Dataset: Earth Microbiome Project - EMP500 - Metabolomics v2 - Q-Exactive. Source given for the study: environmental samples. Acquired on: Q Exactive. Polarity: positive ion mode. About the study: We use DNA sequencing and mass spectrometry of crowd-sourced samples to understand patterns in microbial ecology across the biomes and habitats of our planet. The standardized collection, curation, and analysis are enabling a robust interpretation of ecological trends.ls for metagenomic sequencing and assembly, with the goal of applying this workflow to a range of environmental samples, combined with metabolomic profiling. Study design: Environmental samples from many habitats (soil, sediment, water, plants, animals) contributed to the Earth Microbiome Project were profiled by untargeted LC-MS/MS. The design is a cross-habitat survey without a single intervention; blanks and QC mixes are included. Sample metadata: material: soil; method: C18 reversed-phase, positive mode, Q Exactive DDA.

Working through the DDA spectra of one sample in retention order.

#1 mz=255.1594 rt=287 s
57.0704 = 9 (C4H9+) / 95.0858 = 4 (C7H11+) / 109.1010 = 18 (C8H13+) / 123.0799 = 2 / 125.0960 = 5 (C8H13O+) / 135.0804 = 5 (C9H11O+) /
137.0961 = 7 (C9H13O+) / 139.0757 = 14 (C8H11O2+) / 149.1327 = 13 (C11H17+) / 151.1479 = 8 (C11H19+) / 167.1430 = 7 (C11H19O+ (C3H4O3 lost)) / 191.1426 = 3 /
195.1379 = 100 (C12H19O2+ (C2H4O2 lost)) / 255.1594 = 8 (C14H23O4+ (precursor))
C14H23O4+; most likely C14H22O4 as [M+H]+. No structure assigned.

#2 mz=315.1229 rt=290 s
103.0543 = 53 (C8H7+) / 107.0482 = 5 (C7H7O+) / 131.0494 = 70 (C9H7O+) / 135.0802 = 22 (C9H11O+) / 137.0598 = 75 (C8H9O2+) / 148.0520 = 62 (C9H8O2+•) /
163.0754 = 100 (C10H11O2+) / 165.0545 = 14 (C9H9O3+) / 171.8367 = 5 / 176.0467 = 38 (C10H8O3+•) / 191.0707 = 19 (C11H11O3+) / 223.0747 = 9 (C15H11O2+ (C3H8O3 lost)) /
287.1265 = 12 / 315.1223 = 33 (C18H19O5+ (precursor))
C18H19O5+; most likely C18H18O5 as [M+H]+. No structure assigned.

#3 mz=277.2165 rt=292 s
67.0546 = 19 (C5H7+) / 79.0544 = 15 (C6H7+) / 81.0701 = 27 (C6H9+) / 93.0699 = 25 (C7H9+) / 95.0856 = 22 (C7H11+) / 105.0700 = 12 (C8H9+) /
107.0857 = 17 (C8H11+) / 121.1011 = 23 (C9H13+) / 133.1009 = 9 (C10H13+) / 135.1167 = 17 (C10H15+) / 147.1169 = 10 (C11H15+) / 149.1327 = 22 (C11H17+) /
259.2050 = 9 (C18H27O+ (H2O lost)) / 277.2163 = 100 (C18H29O2+ (precursor))
Ion formula C18H29O2+; adduct and structure open. Class: Fatty Acyls.

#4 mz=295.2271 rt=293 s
67.0546 = 76 (C5H7+) / 81.0701 = 100 (C6H9+) / 83.0857 = 75 (C6H11+) / 93.0699 = 45 (C7H9+) / 95.0855 = 54 (C7H11+) / 107.0854 = 23 (C8H11+) /
109.1012 = 25 (C8H13+) / 111.0805 = 34 (C7H11O+) / 121.1013 = 54 (C9H13+) / 135.1170 = 24 (C10H15+) / 149.1326 = 32 (C11H17+) / 161.1324 = 22 (C12H17+) /
175.0967 = 25 / 277.2163 = 80 (C18H29O2+ (H2O lost))
Ion formula C18H31O3+; adduct and structure open.

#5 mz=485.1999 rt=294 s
93.9875 = 3 / 126.9842 = 3 / 127.0370 = 3 (C4H8NaO3+) / 195.0626 = 24 (C8H12NaO4+) / 209.0782 = 26 (C9H14NaO4+) / 213.0738 = 25 (C8H14NaO5+) /
254.7242 = 3 / 281.0997 = 12 (C12H18NaO6+) / 291.7804 = 3 / 295.1150 = 51 (C13H20NaO6+) / 299.1097 = 41 (C12H20NaO7+) / 381.1540 = 23 (C19H25O8+) /
385.1481 = 11 / 485.1992 = 100 (C21H34NaO11+ (precursor))
C21H34NaO11+; most likely C21H34O11 as [M+Na]+. No structure assigned. Class: Carboxylic acids and derivatives.
Possible structures for C21H34O11 [M+Na]+ (probability): 0.23 COC(=O)CC(C)OC(=O)CC(C)OC(=O)CC(C)OC(=O)CC(C)OC(=O)CC(C)O (in silico); 0.77 other

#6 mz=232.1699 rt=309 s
86.0602 = 7 (C4H8NO+) / 98.0603 = 17 (C5H8NO+) / 100.0756 = 3 (C5H10NO+) / 105.0703 = 2 (C8H9+) / 119.0856 = 31 (C9H11+) / 126.0915 = 15 (C7H12NO+) /
232.1699 = 100 (C15H22NO+ (precursor))
C15H22NO+; most likely C15H21NO as [M+H]+. No structure assigned. Class: Benzene and substituted derivatives.

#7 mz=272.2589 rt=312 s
57.0704 = 3 / 58.0656 = 3 / 67.0450 = 2 / 70.0656 = 3 / 86.0602 = 11 (C4H8NO+) / 100.0758 = 20 (C5H10NO+) /
104.0708 = 3 / 170.9566 = 3 / 176.0064 = 3 / 254.2479 = 100 (C16H32NO+ (H2O lost)) / 272.2582 = 45 (C16H34NO2+ (precursor))
C16H34NO2+; most likely C16H33NO2 as [M+H]+. No structure assigned.
Possible structures for C16H33NO2 [M+H]+ (probability): 0.11 CCCCCCCCCCCCN1CCOC(O)C1 (in silico); 0.89 other

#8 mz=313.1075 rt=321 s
68.0773 = 6 / 133.0644 = 19 (C9H9O+) / 149.0595 = 18 (C9H9O2+) / 197.0961 = 12 (C14H13O+) / 210.0691 = 7 / 225.0917 = 18 (C15H13O2+ (C3H4O3 lost)) /
229.8676 = 7 / 253.0864 = 59 (C16H13O3+ (C2H4O2 lost)) / 257.1175 = 100 (C16H17O3+ (C2O2 lost)) / 270.0906 = 7 / 285.1124 = 59 (C17H17O4+ (CO lost))
C18H17O5+; most likely C18H16O5 as [M+H]+. No structure assigned. Class: Isoflavonoids.
Possible structures for C18H16O5 [M+H]+ (probability): 0.07 COc1cc(-c2oc3c(OC)cc(C=O)cc3c2C)ccc1O (in silico); 0.03 COc1ccc(-c2c(C)c3ccc(OC)cc3oc2=O)c(O)c1; 0.90 other

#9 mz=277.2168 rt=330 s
67.0547 = 21 (C5H7+) / 79.0544 = 12 (C6H7+) / 81.0702 = 24 (C6H9+) / 91.0543 = 13 (C7H7+) / 93.0700 = 26 (C7H9+) / 95.0856 = 25 (C7H11+) /
107.0854 = 20 (C8H11+) / 121.1012 = 25 (C9H13+) / 135.1170 = 14 (C10H15+) / 147.1170 = 12 (C11H15+) / 149.1326 = 17 (C11H17+) / 161.1325 = 10 (C12H17+) /
259.2058 = 14 (C18H27O+ (H2O lost)) / 277.2162 = 100 (C18H29O2+ (precursor))
Ion formula C18H29O2+; adduct and structure open.

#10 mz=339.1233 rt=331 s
54.9064 = 5 / 55.0184 = 34 (C3H3O+) / 65.0723 = 5 / 149.0596 = 50 (C9H9O2+) / 151.0389 = 8 (C8H7O3+) / 187.0758 = 16 (C12H11O2+) /
215.0699 = 13 (C13H11O3+) / 284.1041 = 11 (C17H16O4+•) / 306.0882 = 9 (C19H14O4+•) / 307.0973 = 12 (C19H15O4+ (CH4O lost)) / 311.1274 = 69 (C19H19O4+ (CO lost)) / 321.1113 = 40 (C20H17O4+ (H2O lost)) /
324.0971 = 12 / 339.1220 = 100 (C20H19O5+ (precursor))
Ion formula C20H19O5+; adduct and structure open.

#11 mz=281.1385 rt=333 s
57.0340 = 17 (C3H5O+) / 61.0289 = 13 (C2H5O2+) / 69.0339 = 37 (C4H5O+) / 81.0336 = 5 (C5H5O+) / 83.0494 = 12 (C5H7O+) / 85.0286 = 14 (C4H5O2+) /
91.0391 = 9 (C3H7O3+) / 99.0441 = 4 / 107.0856 = 57 (C8H11+) / 111.0441 = 14 (C6H7O2+) / 119.0857 = 10 (C9H11+) / 129.0545 = 9 (C6H9O3+) /
135.0804 = 100 (C9H11O+) / 147.0653 = 7 (C6H11O4+)
Ion formula C15H21O5+; adduct and structure open.
Possible structures for C15H22O6 [M+H-H2O]+ (probability): 0.27 Cc1ccc(C2OC(CO)C(O)C(C(O)CO)O2)cc1C; 0.09 Cc1ccc(C2OCC(O)C(C(O)C(O)CO)O2)cc1C; 0.07 Cc1ccc(C2OCC(O)C(C(O)C(O)CO)O2)c(C)c1; 0.57 other

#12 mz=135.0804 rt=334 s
79.0545 = 5 (C6H7+ (C3H4O lost)) / 91.0543 = 13 (C7H7+ (C2H4O lost)) / 105.0700 = 12 (C8H9+ (CH2O lost)) / 107.0856 = 100 (C8H11+ (CO lost)) / 109.0648 = 8 (C7H9O+ (C2H2 lost)) / 119.0605 = 3 /
135.0804 = 10 (C9H11O+ (precursor))
Ion formula C9H11O+; adduct and structure open. Class: Benzene and substituted derivatives.

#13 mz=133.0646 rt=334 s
74.8913 = 2 / 79.0545 = 16 (C6H7+ (C3H2O lost)) / 89.0019 = 2 / 91.0543 = 2 / 92.0578 = 4 / 95.0492 = 3 (C6H7O+ (C3H2 lost)) /
103.0542 = 10 (C8H7+ (CH2O lost)) / 105.0700 = 74 (C8H9+ (CO lost)) / 123.0804 = 26 / 133.0649 = 100 (C9H9O+ (precursor))
Ion formula C9H9O+; adduct and structure open. Class: Benzene and substituted derivatives.

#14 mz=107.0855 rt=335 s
56.9653 = 6 / 65.0388 = 7 (C5H5+ (C3H6 lost)) / 67.0548 = 2 / 79.0545 = 17 (C6H7+ (C2H4 lost)) / 91.0543 = 100 (C7H7+ (CH4 lost)) / 92.0621 = 2 /
95.0493 = 2 / 105.0700 = 47 / 107.0856 = 90 (C8H11+ (precursor))
Ion formula C8H11+; adduct and structure open.

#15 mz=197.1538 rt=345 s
57.0704 = 70 (C4H9+) / 72.9372 = 3 / 83.0493 = 4 (C5H7O+) / 95.0858 = 5 (C7H11+) / 113.9637 = 11 / 114.9643 = 6 /
127.0756 = 5 (C7H11O2+ (C5H10 lost)) / 131.9744 = 3 / 132.9761 = 5 / 141.0910 = 100 (C8H13O2+ (C4H8 lost)) / 197.1534 = 73 (C12H21O2+ (precursor))
C12H21O2+; most likely C12H20O2 as [M+H]+. No structure assigned.
Possible structures for C12H20O2 [M+H]+ (probability): 0.44 2-tert-butyl-5,5-dimethylcyclohexane-1,3-dione, CC1(C)CC(=O)C(C(C)(C)C)C(=O)C1; 0.06 5,5-dimethyl-3-(2-methylpropoxy)cyclohex-2-en-1-one, CC(C)COC1=CC(=O)CC(C)(C)C1; 0.50 other

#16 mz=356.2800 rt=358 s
60.0450 = 13 (C2H6NO+) / 69.0703 = 10 (C5H9+) / 81.0701 = 12 (C6H9+) / 83.0857 = 19 (C6H11+) / 95.0856 = 9 (C7H11+) / 107.0854 = 9 (C8H11+) /
121.1010 = 15 (C9H13+) / 135.1169 = 11 (C10H15+) / 142.1591 = 100 (C9H20N+) / 167.1433 = 14 (C11H19O+) / 184.1698 = 16 (C11H22NO+) / 233.2271 = 10 (C17H29+) /
296.2588 = 9 (C18H34NO2+ (C2H4O2 lost)) / 356.2796 = 31 (C20H38NO4+ (precursor))
C20H38NO4+; most likely C20H37NO4 as [M+H]+. No structure assigned.

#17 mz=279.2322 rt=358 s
67.0546 = 76 (C5H7+) / 69.0702 = 21 (C5H9+) / 80.9479 = 17 / 81.0701 = 100 (C6H9+) / 83.0857 = 21 (C6H11+) / 93.0701 = 20 (C7H9+) /
95.0856 = 97 (C7H11+) / 107.0856 = 25 (C8H11+) / 109.1013 = 39 (C8H13+) / 121.1012 = 24 (C9H13+) / 123.1167 = 17 (C9H15+) / 135.1169 = 27 (C10H15+) /
261.2216 = 23 (C18H29O+ (H2O lost)) / 279.2320 = 75 (C18H31O2+ (precursor))
Ion formula C18H31O2+; adduct and structure open. Class: Fatty Acyls.

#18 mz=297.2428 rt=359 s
55.0548 = 29 (C4H7+) / 67.0546 = 58 (C5H7+) / 69.0703 = 47 (C5H9+) / 81.0701 = 100 (C6H9+) / 83.0858 = 77 (C6H11+) / 93.0700 = 34 (C7H9+) /
95.0857 = 100 (C7H11+) / 107.0856 = 33 (C8H11+) / 109.1013 = 49 (C8H13+) / 121.1013 = 41 (C9H13+) / 135.1168 = 47 (C10H15+) / 149.1325 = 37 (C11H17+) /
261.2222 = 35 (C18H29O+ (2 H2O lost)) / 279.2323 = 69 (C18H31O2+ (H2O lost))
Ion formula C18H33O3+; adduct and structure open.

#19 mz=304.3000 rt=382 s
58.0656 = 17 (C3H8N+) / 68.0151 = 2 / 90.8838 = 3 / 91.0542 = 60 (C7H7+) / 115.1404 = 2 / 212.2371 = 28 (C14H30N+ (C7H8 lost)) /
277.9056 = 3 / 304.2997 = 100 (C21H38N+ (precursor))
Ion formula C21H38N+; adduct and structure open. Class: Benzene and substituted derivatives.

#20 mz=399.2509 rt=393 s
55.0547 = 39 (C4H7+) / 57.0704 = 100 (C4H9+ from *CCCC) / 59.0496 = 9 (C3H7O+) / 64.9778 = 7 / 83.0857 = 37 (C6H11+) / 98.9841 = 22 (H4O4P+) /
101.0961 = 56 (C6H13O+ from *CCOCCCC) / 124.9999 = 9 (C2H6O4P+) / 143.0104 = 17 (C2H8O5P+) / 194.9355 = 5 / 199.0729 = 93 (C6H16O5P+) / 262.9225 = 5 /
299.1613 = 29 (C12H28O6P+ from *OP(=O)(OCCOCCCC)OCCOCCCC) / 399.2493 = 4 (C18H40O7P+ (precursor))
C18H39O7P, seen as [M+H]+; assigned to Tri(butoxyethyl)phosphate, CCCCOCCOP(=O)(OCCOCCCC)OCCOCCCC. Class: Organic phosphoric acids and derivatives.
Possible structures for C18H39O7P [M+H]+ (probability): 0.97 Tri(butoxyethyl)phosphate, CCCCOCCOP(=O)(OCCOCCCC)OCCOCCCC; 0.03 other

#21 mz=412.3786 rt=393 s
50.0175 = 2 / 50.0703 = 2 / 51.9998 = 2 / 57.0704 = 5 (C4H9+) / 62.0605 = 17 (C2H8NO+) / 84.0808 = 4 (C5H10N+) /
85.0648 = 7 (C5H9O+) / 102.0915 = 18 (C5H12NO+) / 123.1167 = 3 / 255.2318 = 56 (C16H31O2+) / 272.2582 = 14 (C16H34NO2+) / 312.2896 = 78 (C19H38NO2+) /
371.1605 = 3 / 412.3788 = 100 (C25H50NO3+ (precursor))
C25H50NO3+; most likely C25H49NO3 as [M+H]+. No structure assigned. Class: Fatty Acyls.
Possible structures for C25H49NO3 [M+H]+ (probability): 0.18 CCCCCCCCCCCCCC(=O)OCCN1C(C)(C)CC(O)CC1(C)C (in silico); 0.82 other

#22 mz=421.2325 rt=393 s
90.9767 = 1 / 120.9661 = 1 / 141.0887 = 3 (C6H14NaO2+) / 146.9817 = 39 (C2H5NaO4P+) / 203.0444 = 8 (C6H13NaO4P+) / 221.0549 = 13 (C6H15NaO5P+) /
241.1785 = 1 / 321.1439 = 35 (C12H27NaO6P+) / 421.2326 = 100 (C18H39NaO7P+ (precursor))
C18H39NaO7P+; most likely C18H39O7P as [M+Na]+. No structure assigned. Class: Organic phosphoric acids and derivatives.
Possible structures for C18H39O7P [M+Na]+ (probability): 0.17 Tri(butoxyethyl)phosphate, CCCCOCCOP(=O)(OCCOCCCC)OCCOCCCC; 0.83 other

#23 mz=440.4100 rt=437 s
62.0604 = 24 (C2H8NO+) / 71.0254 = 6 / 85.0647 = 10 (C5H9O+) / 102.0915 = 22 (C5H12NO+) / 123.1165 = 10 (C9H15+) / 226.1167 = 6 /
234.9074 = 6 / 283.2629 = 79 (C18H35O2+) / 300.2892 = 14 (C18H38NO2+) / 340.3210 = 88 (C21H42NO2+) / 409.8254 = 7 / 440.4094 = 100 (C27H54NO3+ (precursor))
C27H54NO3+; most likely C27H53NO3 as [M+H]+. No structure assigned. Class: Fatty Acyls.
Possible structures for C27H53NO3 [M+H]+ (probability): 0.20 CCCCCCCCCCCCCCCC(=O)OCCN1C(C)(C)CC(O)CC1(C)C (in silico); 0.80 other

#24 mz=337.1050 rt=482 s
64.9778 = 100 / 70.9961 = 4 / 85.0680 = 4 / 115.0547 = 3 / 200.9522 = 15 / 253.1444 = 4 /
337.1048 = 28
Not annotated.

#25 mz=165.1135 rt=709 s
59.0609 = 9 (C2H7N2+) / 66.0342 = 6 (C4H4N+ (C4H9N3 lost)) / 83.0605 = 52 (C4H7N2+ (C4H6N2 lost)) / 107.0604 = 89 (C6H7N2+ (C2H6N2 lost)) / 124.0869 = 51 (C6H10N3+ (C2H3N lost)) / 148.0869 = 100 (C8H10N3+ (NH3 lost)) /
165.1136 = 76 (C8H13N4+ (precursor))
Ion formula C8H13N4+; adduct and structure open.

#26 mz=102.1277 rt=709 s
57.0704 = 4 (C4H9+ (C2H7N lost)) / 58.0656 = 4 (C3H8N+ (C3H8 lost)) / 59.0608 = 3 / 60.0580 = 1 / 60.0642 = 3 / 60.0812 = 17 (C3H10N+ (C3H6 lost)) /
72.0811 = 2 (C4H10N+ (C2H6 lost)) / 74.0967 = 11 (C4H12N+ (C2H4 lost)) / 102.1278 = 100 (C6H16N+ (precursor))
Ion formula C6H16N+; adduct and structure open. Class: Organonitrogen compounds.

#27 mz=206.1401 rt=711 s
58.0656 = 8 (C3H8N+) / 59.0609 = 3 / 66.0342 = 3 / 83.0605 = 49 (C4H7N2+) / 91.8647 = 2 / 107.0605 = 33 (C6H7N2+ (C4H9N3 lost)) /
124.0869 = 85 (C6H10N3+ (C4H6N2 lost)) / 148.0869 = 70 (C8H10N3+ (C2H6N2 lost)) / 165.1136 = 100 (C8H13N4+ (C2H3N lost)) / 189.0918 = 4 / 189.1132 = 13 (C10H13N4+ (NH3 lost)) / 206.1399 = 22 (C10H16N5+ (precursor))
Ion formula C10H16N5+; adduct and structure open.
